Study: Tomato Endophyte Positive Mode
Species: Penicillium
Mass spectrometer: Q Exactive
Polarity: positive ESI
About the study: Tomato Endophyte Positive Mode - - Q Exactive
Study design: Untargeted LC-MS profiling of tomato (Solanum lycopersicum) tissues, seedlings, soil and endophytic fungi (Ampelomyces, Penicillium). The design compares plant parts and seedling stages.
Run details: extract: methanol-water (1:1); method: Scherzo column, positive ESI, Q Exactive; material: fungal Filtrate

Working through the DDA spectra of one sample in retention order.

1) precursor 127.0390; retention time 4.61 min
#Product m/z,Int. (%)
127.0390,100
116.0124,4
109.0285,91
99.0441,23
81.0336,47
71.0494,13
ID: Ion formula C6H7O3+; adduct and structure open. (p = 1.00).
Annotated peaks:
- 71.0494 C4H7O+ loss of C2O2
- 81.0336 C5H5O+ loss of CH2O2
- 99.0441 C5H7O2+ loss of CO
- 109.0285 C6H5O2+ loss of H2O
- 127.0390 precursor

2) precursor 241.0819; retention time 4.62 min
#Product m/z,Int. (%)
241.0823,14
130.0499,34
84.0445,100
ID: Ion formula C10H13N2O5+; adduct and structure open. Class: Carboxylic acids and derivatives. (p = 0.99).
Annotated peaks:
- 84.0445 C4H6NO+
- 130.0499 C5H8NO3+
- 241.0823 precursor

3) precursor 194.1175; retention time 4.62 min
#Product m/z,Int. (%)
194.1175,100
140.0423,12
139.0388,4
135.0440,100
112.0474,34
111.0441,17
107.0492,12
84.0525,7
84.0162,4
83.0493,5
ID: Ion formula C11H16NO2+; adduct and structure open. (p = 0.94).
Annotated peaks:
- 83.0493 C5H7O+
- 107.0492 C7H7O+ loss of C4H9NO
- 111.0441 C6H7O2+ loss of C5H9N
- 135.0440 C8H7O2+ loss of C3H9N
- 194.1175 precursor
